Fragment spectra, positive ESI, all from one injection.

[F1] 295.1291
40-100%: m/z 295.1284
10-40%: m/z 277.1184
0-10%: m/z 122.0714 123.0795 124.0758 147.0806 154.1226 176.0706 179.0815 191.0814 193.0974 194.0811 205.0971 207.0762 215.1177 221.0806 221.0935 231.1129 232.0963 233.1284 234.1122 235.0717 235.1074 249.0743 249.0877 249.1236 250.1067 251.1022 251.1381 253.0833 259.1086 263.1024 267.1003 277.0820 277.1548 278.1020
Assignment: Composition C14H19N2O5+; not identified further. Estimated probability 0.95. RT = 1.7 min

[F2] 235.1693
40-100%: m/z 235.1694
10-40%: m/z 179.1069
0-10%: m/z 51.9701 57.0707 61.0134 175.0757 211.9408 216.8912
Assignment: Ion C15H23O2+, likely [M+H]+ of C15H22O2; structure open. Estimated probability 0.95. RT = 0.6 min.
Chance of each structure for C15H22O2 [M+H]+: 3,5-Ditert-butyl-4-hydroxybenzaldehyde, CC(C)(C)c1cc(C=O)cc(C(C)(C)C)c1O (45%); 1-(4-butoxyphenyl)-2,2-dimethylpropan-1-one, CCCCOc1ccc(C(=O)C(C)(C)C)cc1 (4%); something else (51%)

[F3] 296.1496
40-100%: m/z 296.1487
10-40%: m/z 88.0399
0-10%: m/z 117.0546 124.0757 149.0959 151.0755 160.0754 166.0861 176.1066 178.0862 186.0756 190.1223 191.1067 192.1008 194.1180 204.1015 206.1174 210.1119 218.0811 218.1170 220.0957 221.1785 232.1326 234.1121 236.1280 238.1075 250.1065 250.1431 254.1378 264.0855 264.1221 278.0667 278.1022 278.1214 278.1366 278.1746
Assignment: Composition C15H22NO5+; not identified further. Estimated probability 0.99. RT = 2.1 min

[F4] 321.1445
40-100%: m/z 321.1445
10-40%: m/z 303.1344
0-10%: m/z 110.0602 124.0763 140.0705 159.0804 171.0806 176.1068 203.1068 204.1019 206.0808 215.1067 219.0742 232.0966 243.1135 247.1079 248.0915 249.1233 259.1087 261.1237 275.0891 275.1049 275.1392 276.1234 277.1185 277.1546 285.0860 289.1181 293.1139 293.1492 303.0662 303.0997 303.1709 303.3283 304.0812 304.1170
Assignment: Composition C16H21N2O5+; not identified further. Estimated probability 0.98. RT = 2.7 min

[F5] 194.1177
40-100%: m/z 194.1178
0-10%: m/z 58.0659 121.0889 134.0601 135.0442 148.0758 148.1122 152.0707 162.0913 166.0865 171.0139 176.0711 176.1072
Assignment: Composition C11H16NO2+; not identified further. Estimated probability 1.00. RT = 2.5 min

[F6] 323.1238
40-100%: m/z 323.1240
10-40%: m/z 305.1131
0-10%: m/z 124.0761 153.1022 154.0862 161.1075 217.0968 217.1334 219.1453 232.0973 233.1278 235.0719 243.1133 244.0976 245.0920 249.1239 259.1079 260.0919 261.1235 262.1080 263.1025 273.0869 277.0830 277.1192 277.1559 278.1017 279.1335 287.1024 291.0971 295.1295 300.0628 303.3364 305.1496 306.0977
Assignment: Composition C15H19N2O6+; not identified further. Estimated probability 0.99. RT = 1.9 min

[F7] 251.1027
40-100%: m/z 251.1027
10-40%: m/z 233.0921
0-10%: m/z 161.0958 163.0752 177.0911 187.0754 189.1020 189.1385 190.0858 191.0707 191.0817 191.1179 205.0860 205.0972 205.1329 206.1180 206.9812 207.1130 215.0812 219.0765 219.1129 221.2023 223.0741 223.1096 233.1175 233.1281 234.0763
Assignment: Composition C12H15N2O4+; not identified further. Estimated probability 0.99. RT = 2.6 min

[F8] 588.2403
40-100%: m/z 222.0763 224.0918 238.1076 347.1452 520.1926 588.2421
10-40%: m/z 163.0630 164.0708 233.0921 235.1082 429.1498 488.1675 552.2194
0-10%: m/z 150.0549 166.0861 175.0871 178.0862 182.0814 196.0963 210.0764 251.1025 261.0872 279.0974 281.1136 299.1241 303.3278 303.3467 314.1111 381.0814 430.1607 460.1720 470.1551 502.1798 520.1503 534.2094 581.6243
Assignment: No confident match or formula. RT = 2.0 min

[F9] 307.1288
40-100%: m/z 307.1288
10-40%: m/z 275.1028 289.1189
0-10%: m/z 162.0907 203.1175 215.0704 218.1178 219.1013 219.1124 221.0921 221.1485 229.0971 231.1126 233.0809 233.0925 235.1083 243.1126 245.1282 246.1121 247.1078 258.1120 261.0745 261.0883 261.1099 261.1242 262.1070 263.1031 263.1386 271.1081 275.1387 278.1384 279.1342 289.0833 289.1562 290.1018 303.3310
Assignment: Composition C15H19N2O5+; not identified further. Estimated probability 1.00. RT = 3.0 min

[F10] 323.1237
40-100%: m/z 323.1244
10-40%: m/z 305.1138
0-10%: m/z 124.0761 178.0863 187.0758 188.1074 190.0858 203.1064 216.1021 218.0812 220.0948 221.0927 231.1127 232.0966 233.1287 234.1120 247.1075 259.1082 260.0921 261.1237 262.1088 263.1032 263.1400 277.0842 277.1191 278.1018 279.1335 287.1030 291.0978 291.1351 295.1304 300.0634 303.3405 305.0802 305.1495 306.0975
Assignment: Best ion formula, uncertain: C15H19N2O6+. Estimated probability 0.87. RT = 2.3 min

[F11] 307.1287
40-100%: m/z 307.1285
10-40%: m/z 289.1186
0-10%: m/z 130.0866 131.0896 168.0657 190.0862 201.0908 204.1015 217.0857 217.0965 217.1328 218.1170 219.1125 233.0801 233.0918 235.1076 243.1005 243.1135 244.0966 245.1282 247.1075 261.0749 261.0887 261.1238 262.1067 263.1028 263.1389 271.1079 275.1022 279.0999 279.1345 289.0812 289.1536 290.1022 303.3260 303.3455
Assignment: Composition C15H19N2O5+; not identified further. Estimated probability 0.99. RT = 2.2 min

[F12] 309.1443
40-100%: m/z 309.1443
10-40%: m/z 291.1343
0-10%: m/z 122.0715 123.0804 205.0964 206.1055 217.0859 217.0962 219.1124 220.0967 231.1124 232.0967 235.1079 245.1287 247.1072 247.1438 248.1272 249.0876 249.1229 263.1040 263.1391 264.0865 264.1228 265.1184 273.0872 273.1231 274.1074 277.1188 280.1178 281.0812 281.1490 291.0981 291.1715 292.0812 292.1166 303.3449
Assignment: Composition C15H21N2O5+; not identified further. Estimated probability 1.00. RT = 2.8 min

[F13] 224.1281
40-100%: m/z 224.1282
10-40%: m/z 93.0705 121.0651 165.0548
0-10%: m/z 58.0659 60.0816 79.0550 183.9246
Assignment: Composition C12H18NO3+; not identified further. Estimated probability 1.00. RT = 0.6 min.
Chance of each structure for C12H18NO3 [M]+: tyrosine betaine, C[N+](C)(C)C(Cc1ccc(O)cc1)C(=O)O (10%); C[N+](C)(C)CC(OC(=O)O)c1ccccc1 (in silico) (5%); something else (85%)

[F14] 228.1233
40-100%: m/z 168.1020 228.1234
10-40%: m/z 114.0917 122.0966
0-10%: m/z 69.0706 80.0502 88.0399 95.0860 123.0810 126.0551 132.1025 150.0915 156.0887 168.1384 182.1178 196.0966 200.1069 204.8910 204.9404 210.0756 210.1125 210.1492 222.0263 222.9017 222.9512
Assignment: Ion C11H18NO4+, likely [M+H]+ of C11H17NO4; structure open. Estimated probability 0.84. RT = 2.9 min

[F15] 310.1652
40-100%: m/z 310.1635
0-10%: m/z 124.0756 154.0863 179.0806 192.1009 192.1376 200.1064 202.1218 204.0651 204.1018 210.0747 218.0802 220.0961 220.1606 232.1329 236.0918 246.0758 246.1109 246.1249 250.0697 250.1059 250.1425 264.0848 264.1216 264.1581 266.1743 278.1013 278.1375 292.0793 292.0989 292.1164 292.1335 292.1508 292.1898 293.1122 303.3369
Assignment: No annotation. RT = 1.7 min

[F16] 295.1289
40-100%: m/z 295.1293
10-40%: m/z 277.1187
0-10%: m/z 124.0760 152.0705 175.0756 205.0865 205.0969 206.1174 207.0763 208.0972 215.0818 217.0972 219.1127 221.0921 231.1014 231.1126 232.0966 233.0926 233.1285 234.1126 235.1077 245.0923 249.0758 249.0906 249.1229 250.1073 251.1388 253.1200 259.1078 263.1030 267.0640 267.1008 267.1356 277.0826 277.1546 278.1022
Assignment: Composition C14H19N2O5+; not identified further. Estimated probability 1.00. RT = 3.2 min

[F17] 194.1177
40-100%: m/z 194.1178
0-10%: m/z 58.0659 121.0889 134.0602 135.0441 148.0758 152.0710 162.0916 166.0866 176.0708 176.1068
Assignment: Composition C11H16NO2+; not identified further. Estimated probability 1.00. RT = 1.6 min

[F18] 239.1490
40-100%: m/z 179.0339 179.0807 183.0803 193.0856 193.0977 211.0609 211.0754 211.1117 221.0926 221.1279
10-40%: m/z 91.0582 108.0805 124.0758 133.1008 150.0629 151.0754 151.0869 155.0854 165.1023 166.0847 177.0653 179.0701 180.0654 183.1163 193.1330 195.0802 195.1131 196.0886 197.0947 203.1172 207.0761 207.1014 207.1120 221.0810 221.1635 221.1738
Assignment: Unassigned. RT = 3.1 min

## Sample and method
Listed for the study as a whole: Synechococcus, environmental samples
Mass spectrometer: Orbitrap QExactive HF
Preparation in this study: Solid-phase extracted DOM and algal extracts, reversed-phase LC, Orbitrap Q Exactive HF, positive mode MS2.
Material: marine DOM
Title: DOM Interlab-LCMS 2021 - lab15
Tags: DOM, Interlab Study
MassIVE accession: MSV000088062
